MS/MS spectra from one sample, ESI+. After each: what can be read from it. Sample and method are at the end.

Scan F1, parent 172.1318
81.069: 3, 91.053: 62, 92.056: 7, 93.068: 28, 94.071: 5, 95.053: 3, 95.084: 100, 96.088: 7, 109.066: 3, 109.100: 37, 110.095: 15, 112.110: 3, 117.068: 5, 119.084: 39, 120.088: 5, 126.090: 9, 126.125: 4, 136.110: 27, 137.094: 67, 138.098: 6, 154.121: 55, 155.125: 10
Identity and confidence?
Composition C9H18NO2+; not identified further. Confidence 1.00. Eluted at 1.0 min.
Annotated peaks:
- 91.053: C7H7+ (C2H11NO2 lost)
- 93.068: C7H9+ (C2H9NO2 lost)
- 95.084: C7H11+ (C2H7NO2 lost)
- 109.100: C8H13+ (CH5NO2 lost)
- 110.095: C7H12N+ (C2H6O2 lost)
- 119.084: C9H11+ (2 H2O + NH3 lost)
- 126.090: C7H12NO+ (C2H6O lost)
- 126.125: C8H16N+ (CH2O2 lost)
- 136.110: C9H14N+ (2 H2O lost)
- 137.094: C9H13O+ (H2O + NH3 lost)
- 154.121: C9H16NO+ (H2O lost)

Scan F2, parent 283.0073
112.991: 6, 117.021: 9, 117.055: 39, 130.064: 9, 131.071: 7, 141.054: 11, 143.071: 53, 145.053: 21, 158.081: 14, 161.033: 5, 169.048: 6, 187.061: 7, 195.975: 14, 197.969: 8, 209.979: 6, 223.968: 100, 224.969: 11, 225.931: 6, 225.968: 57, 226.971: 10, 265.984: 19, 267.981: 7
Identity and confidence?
C11H12BrN2O2+; most likely C11H11BrN2O2 as [M+H]+. No structure assigned. Confidence 0.98. Eluted at 2.9 min.
Structure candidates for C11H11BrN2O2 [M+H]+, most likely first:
- 5-Bromo-tryptophan, NC(Cc1c[nH]c2ccc(Br)cc12)C(=O)O 46%
- 2-amino-3-(6-bromo-1H-indol-3-yl)propanoic acid, NC(Cc1c[nH]c2cc(Br)ccc12)C(=O)O 16%
- other 38%
Annotated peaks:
- 130.064: C9H8N+
- 161.033: C8H5N2O2+
- 195.975: C8H7BrN+ (C3H5NO2 lost)
- 223.968: C9H7BrNO+ (C2H5NO lost)

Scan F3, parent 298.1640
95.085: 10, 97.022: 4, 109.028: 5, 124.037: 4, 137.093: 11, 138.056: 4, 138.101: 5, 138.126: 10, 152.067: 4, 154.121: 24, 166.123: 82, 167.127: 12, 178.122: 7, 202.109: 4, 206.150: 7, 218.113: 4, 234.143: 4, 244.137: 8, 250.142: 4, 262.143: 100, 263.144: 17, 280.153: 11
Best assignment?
Composition C15H24NO5+; not identified further. Confidence 0.95. Eluted at 3.1 min.
Annotated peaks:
- 95.085: C7H11+
- 109.028: C6H5O2+
- 138.056: C7H8NO2+
- 138.126: C9H16N+
- 154.121: C9H16NO+
- 166.123: C10H16NO+
- 178.122: C11H16NO+
- 202.109: C9H16NO4+ (C6H8O lost)
- 262.143: C15H20NO3+ (2 H2O lost)
- 280.153: C15H22NO4+ (H2O lost)

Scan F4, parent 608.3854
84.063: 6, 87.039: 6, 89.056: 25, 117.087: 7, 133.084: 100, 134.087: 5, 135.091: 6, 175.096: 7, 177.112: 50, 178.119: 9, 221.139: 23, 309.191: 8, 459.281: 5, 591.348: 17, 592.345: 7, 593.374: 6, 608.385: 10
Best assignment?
Composition C26H58NO14+; not identified further. Confidence 0.97. Eluted at 3.4 min.
Annotated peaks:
- 133.084: C6H13O3+
- 175.096: C8H15O4+
- 177.112: C8H17O4+
- 309.191: C14H29O7+
- 459.281: C20H43O11+
- 591.348: C26H55O14+ (NH3 lost)
- 592.345: C25H54NO14+ (CH4 lost)
- 608.385: precursor

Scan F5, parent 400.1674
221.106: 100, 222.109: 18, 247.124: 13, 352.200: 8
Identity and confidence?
[M+H]+ of C21H25N3O3S: Quetiapine Sulfoxide, [O-][S+]1c2ccccc2N=C(N2CCN(CCOCCO)CC2)c2ccccc21. Confidence 0.92. Eluted at 3.4 min.
Structure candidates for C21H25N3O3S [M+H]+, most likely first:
- Quetiapine Sulfoxide, [O-][S+]1c2ccccc2N=C(N2CCN(CCOCCO)CC2)c2ccccc21 92%
- other 8%
Annotated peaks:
- 221.106: C15H13N2+
- 352.200: C21H26N3O2+ (OS lost)

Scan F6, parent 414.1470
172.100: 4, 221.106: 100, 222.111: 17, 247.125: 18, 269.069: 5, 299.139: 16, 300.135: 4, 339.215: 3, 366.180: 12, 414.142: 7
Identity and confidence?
C21H24N3O4S+; most likely C21H23N3O4S as [M+H]+. No structure assigned. Confidence 0.93. Eluted at 3.5 min.
Structure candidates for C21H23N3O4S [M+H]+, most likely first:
- O=C(O)COCCN1CCN(C2=Nc3ccccc3S(=O)c3ccccc32)CC1 (in silico) 20%
- other 80%
Annotated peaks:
- 221.106: C15H13N2+
- 247.125: C14H19N2S+
- 299.139: C17H19N2O3+
- 366.180: C21H24N3O3+ (OS lost)
- 414.142: precursor

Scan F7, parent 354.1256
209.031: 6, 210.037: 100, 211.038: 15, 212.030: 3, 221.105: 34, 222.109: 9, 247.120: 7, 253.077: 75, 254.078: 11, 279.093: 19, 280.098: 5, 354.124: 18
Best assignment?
C19H20N3O2S+; most likely C19H19N3O2S as [M+H]+. No structure assigned. Confidence 1.00. Eluted at 3.7 min.
Structure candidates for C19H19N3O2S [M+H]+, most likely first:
- O=C(O)CN1CCN(C2=Nc3ccccc3Sc3ccccc32)CC1 (in silico) 21%
- other 79%
Annotated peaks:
- 210.037: C13H8NS+
- 221.105: C15H13N2+
- 247.120: C17H15N2+
- 279.093: C17H15N2S+ (C2H5NO2 lost)
- 354.124: precursor

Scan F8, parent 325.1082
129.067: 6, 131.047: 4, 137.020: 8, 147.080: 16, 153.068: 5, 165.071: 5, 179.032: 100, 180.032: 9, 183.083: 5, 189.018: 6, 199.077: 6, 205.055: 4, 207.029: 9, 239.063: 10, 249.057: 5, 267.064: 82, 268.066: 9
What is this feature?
C19H17O5+; most likely C19H16O5 as [M+H]+. No structure assigned. Confidence 0.99. Eluted at 4.7 min.
Structure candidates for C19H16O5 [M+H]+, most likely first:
- 6-hydroxywarfarin, CC(=O)CC(c1ccccc1)c1c(O)c2cc(O)ccc2oc1=O 46%
- 7-Hydroxywarfarin, CC(=O)CC(c1ccccc1)c1c(O)c2ccc(O)cc2oc1=O 25%
- R-8-Hydroxywarfarin, CC(=O)CC(c1ccccc1)c1c(O)c2cccc(O)c2oc1=O 17%
- other 12%
Annotated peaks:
- 129.067: C10H9+
- 131.047: C9H7O+
- 147.080: C10H11O+
- 153.068: C12H9+
- 165.071: C13H9+
- 179.032: C9H7O4+
- 207.029: C10H7O5+
- 267.064: C16H11O4+ (C3H6O lost)

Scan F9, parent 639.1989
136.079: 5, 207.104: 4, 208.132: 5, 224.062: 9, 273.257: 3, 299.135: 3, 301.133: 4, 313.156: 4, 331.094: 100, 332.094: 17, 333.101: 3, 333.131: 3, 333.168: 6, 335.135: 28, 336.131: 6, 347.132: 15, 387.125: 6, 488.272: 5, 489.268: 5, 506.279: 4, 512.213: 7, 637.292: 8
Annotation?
C38H32NaO8+; most likely C19H16O4 as [2M+Na]+. No structure assigned. Another ion of the same compound would help confirm this. Confidence 0.93. Eluted at 5.3 min.
Annotated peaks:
- 335.135: C23H20NaO+
- 387.125: C24H19O5+

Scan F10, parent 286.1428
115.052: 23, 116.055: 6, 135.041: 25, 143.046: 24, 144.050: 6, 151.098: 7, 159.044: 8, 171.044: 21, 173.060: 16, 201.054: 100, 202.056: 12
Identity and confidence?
Composition C17H20NO3+; not identified further. Confidence 1.00. Eluted at 5.5 min.
Annotated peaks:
- 115.052: C9H7+
- 159.044: C10H7O2+
- 171.044: C11H7O2+
- 173.060: C11H9O2+
- 201.054: C12H9O3+ (C5H11N lost)

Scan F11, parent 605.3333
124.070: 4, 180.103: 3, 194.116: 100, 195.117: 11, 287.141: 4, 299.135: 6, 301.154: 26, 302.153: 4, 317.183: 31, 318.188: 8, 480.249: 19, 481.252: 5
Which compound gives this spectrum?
C34H45N4O6+; most likely C34H44N4O6 as [M+H]+. No structure assigned. Class: Tetrapyrroles and derivatives. Confidence 0.97. Eluted at 5.8 min.
Annotated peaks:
- 194.116: C11H16NO2+
- 287.141: C21H19O+
- 302.153: C21H20NO+

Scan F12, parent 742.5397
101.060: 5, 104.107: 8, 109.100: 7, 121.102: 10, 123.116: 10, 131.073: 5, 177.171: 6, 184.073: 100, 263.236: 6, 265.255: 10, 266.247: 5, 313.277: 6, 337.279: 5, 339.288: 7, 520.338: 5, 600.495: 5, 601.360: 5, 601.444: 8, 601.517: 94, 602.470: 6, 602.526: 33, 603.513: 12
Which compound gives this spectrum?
Composition C41H77NO8P+; not identified further. Confidence 0.99. Eluted at 6.3 min.
Annotated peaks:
- 101.060: C5H9O2+
- 104.107: C5H14NO+
- 109.100: C8H13+
- 121.102: C9H13+
- 123.116: C9H15+
- 263.236: C18H31O+
- 266.247: C17H32NO+
- 339.288: C21H39O3+
- 520.338: C26H51NO7P+
- 600.495: C38H66NO4+
- 601.517: C39H69O4+
- 602.470: C37H64NO5+

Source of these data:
Organism: Homo sapiens
Acquired on: maXis
Sample metadata: material: plasma
Data set: S aureus infection biomarkers
MassIVE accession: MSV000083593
